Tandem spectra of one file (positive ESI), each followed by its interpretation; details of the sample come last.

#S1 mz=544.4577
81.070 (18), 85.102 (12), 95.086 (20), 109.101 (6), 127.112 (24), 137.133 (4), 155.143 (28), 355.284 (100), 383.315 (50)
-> Likely formula C31H58O6 ([M+NH4]+, ion C31H62NO6+). Class: Glycerolipids. RT 7.2 min.
Peaks:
383.315 = C23H43O4+
355.284 = C21H39O4+
155.143 = C10H19O+
137.133 = C10H17+
127.112 = C8H15O+
109.101 = C8H13+
95.086 = C7H11+
85.102 = C6H13+
81.070 = C6H9+

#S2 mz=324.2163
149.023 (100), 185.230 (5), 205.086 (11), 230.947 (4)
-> The ion is C18H30NO4+. Class: Benzene and substituted derivatives. RT 6.8 min.
Peaks:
149.023 = C8H5O3+

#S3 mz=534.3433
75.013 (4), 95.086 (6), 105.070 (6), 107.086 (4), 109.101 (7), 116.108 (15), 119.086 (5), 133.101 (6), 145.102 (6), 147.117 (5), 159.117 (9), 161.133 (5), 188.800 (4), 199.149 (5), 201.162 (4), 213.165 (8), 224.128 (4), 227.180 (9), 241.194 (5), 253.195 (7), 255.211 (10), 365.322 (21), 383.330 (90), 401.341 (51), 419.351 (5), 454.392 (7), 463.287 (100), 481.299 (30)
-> Likely formula C27H48O7S ([M+NH4]+, ion C27H52NO7S+). Class: Steroids and steroid derivatives. RT 6.7 min.
Peaks:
481.299 = C27H45O5S+
463.287 = C27H43O4S+
454.392 = C27H52NO4+
365.322 = C24H45S+
255.211 = C19H27+
253.195 = C19H25+
241.194 = C18H25+
227.180 = C17H23+
213.165 = C16H21+
199.149 = C15H19+
161.133 = C12H17+
159.117 = C12H15+
147.117 = C11H15+
145.102 = C11H13+
133.101 = C10H13+
119.086 = C9H11+
109.101 = C8H13+
105.070 = C8H9+
95.086 = C7H11+

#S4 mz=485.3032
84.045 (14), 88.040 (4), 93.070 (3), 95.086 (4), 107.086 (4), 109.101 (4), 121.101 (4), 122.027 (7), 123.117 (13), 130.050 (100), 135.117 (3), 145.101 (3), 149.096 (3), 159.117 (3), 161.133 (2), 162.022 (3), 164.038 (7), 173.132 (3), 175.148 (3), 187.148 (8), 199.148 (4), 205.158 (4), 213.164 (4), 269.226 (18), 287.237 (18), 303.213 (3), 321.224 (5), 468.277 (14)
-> Likely formula C25H41NO5S ([M+NH4]+, ion C25H45N2O5S+). RT 6.6 min.
Peaks:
468.277 = C25H42NO5S+
213.164 = C16H21+
205.158 = C14H21O+
187.148 = C14H19+
164.038 = C5H10NO3S+
130.050 = C5H8NO3+
123.117 = C9H15+
122.027 = C3H8NO2S+
121.101 = C9H13+
109.101 = C8H13+
88.040 = C3H6NO2+
84.045 = C4H6NO+

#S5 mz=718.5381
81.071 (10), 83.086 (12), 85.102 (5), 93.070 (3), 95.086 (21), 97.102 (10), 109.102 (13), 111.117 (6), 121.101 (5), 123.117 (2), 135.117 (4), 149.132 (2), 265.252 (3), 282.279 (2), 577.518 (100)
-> PE 34:1, C39H76NO8P, [M+H]+; phosphatidylethanolamine by its class-specific fragments. RT 8.9 min.
Peaks:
577.518 = C37H69O4+
121.101 = C9H13+
111.117 = C8H15+
109.102 = C8H13+
97.102 = C7H13+
95.086 = C7H11+
85.102 = C6H13+
83.086 = C6H11+
81.071 = C6H9+

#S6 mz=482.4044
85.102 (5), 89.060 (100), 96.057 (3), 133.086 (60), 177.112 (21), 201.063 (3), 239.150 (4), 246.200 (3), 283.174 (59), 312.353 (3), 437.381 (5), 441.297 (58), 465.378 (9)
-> Likely formula C25H52O7 ([M+NH4]+, ion C25H56NO7+). Class: Organooxygen compounds. RT 7.1 min.
Ranked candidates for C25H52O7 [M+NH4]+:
0.22 CCCCCCCCCCCCCOCCOCCOCCOCCOCCOCCO
0.06 CCCCCCCCCCCC(C)OCCOCCOCCOCCOCCOCCO (in silico)
0.72 none of these
Peaks:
465.378 = C25H53O7+
283.174 = C12H27O7+
85.102 = C6H13+

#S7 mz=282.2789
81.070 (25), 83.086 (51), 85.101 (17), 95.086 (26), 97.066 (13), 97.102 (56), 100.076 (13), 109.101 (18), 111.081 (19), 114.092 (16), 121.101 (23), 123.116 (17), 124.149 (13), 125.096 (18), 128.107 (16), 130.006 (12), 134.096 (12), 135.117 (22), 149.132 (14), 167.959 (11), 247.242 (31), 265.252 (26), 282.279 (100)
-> The ion is C18H36NO+. Class: Fatty Acyls. May be an in-source fragment. RT 7.2 min.
Peaks:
282.279 = C18H36NO+ (precursor)
265.252 = C18H33O+
247.242 = C18H31+
149.132 = C11H17+
135.117 = C10H15+
128.107 = C7H14NO+
125.096 = C8H13O+
123.116 = C9H15+
121.101 = C9H13+
114.092 = C6H12NO+
111.081 = C7H11O+
109.101 = C8H13+
100.076 = C5H10NO+
97.102 = C7H13+
97.066 = C6H9O+
95.086 = C7H11+
85.101 = C6H13+
83.086 = C6H11+
81.070 = C6H9+

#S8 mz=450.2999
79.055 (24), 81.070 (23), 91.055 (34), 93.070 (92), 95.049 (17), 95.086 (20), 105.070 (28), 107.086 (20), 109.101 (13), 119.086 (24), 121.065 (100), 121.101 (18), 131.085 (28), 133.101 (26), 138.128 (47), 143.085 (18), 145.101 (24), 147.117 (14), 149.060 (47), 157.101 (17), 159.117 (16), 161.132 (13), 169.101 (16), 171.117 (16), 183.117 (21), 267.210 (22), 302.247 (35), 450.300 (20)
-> The ion is C29H40NO3+. RT 6.5 min.
Peaks:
450.300 = C29H40NO3+ (precursor)
302.247 = C20H32NO+
267.210 = C20H27+
183.117 = C14H15+
171.117 = C13H15+
169.101 = C13H13+
161.132 = C12H17+
159.117 = C12H15+
157.101 = C12H13+
149.060 = C9H9O2+
147.117 = C11H15+
145.101 = C11H13+
143.085 = C11H11+
138.128 = C9H16N+
133.101 = C10H13+
131.085 = C10H11+
121.101 = C9H13+
121.065 = C8H9O+
119.086 = C9H11+
109.101 = C8H13+
107.086 = C8H11+
105.070 = C8H9+
95.086 = C7H11+
95.049 = C6H7O+
93.070 = C7H9+
91.055 = C7H7+
81.070 = C6H9+
79.055 = C6H7+

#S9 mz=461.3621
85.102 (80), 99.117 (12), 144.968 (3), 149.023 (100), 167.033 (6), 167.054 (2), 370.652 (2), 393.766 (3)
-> The ion is C29H49O4+. RT 7.5 min.
Peaks:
167.033 = C8H7O4+
149.023 = C8H5O3+
99.117 = C7H15+
85.102 = C6H13+

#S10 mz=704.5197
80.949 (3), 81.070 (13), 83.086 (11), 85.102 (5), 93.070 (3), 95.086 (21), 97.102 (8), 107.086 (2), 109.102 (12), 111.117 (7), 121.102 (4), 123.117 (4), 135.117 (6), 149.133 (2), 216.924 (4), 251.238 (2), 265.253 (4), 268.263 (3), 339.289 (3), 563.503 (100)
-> PE 33:1, C38H74NO8P, [M+H]+; phosphatidylethanolamine by its class-specific fragments. RT 8.9 min.
Peaks:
563.503 = C36H67O4+
135.117 = C10H15+
123.117 = C9H15+
121.102 = C9H13+
111.117 = C8H15+
109.102 = C8H13+
97.102 = C7H13+
95.086 = C7H11+
85.102 = C6H13+
83.086 = C6H11+
81.070 = C6H9+

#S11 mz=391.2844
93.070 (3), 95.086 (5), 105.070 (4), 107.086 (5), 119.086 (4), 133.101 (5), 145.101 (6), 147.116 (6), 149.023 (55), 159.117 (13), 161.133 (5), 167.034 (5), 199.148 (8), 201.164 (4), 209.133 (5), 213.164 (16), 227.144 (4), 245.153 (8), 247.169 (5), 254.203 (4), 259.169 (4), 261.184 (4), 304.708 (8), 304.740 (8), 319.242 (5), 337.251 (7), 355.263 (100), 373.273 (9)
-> The ion is C24H39O4+. Class: Steroids and steroid derivatives. RT 6.0 min.
Peaks:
373.273 = C24H37O3+
355.263 = C24H35O2+
337.251 = C24H33O+
319.242 = C24H31+
261.184 = C17H25O2+
247.169 = C16H23O2+
245.153 = C16H21O2+
213.164 = C16H21+
209.133 = C16H17+
199.148 = C15H19+
167.034 = C8H7O4+
161.133 = C12H17+
159.117 = C12H15+
149.023 = C8H5O3+
147.116 = C11H15+
145.101 = C11H13+
133.101 = C10H13+
119.086 = C9H11+
107.086 = C8H11+
105.070 = C8H9+
95.086 = C7H11+

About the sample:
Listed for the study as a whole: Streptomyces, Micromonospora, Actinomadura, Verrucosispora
Acquired on: Q Exactive
Study design: Marine actinomycete strains isolated from sediments were cultured under identical conditions and their ethyl acetate crude extracts profiled by untargeted LC-MS/MS. The study compares metabolite profiles across strains and genera to assess the influence of taxonomy.
Method: Q Exactive, C18, positive mode
Strain: PTE-026
Extract: ethyl acetate
Medium: medium A1
Time: 7 days
Material: bacterial culture crude extract
Dataset: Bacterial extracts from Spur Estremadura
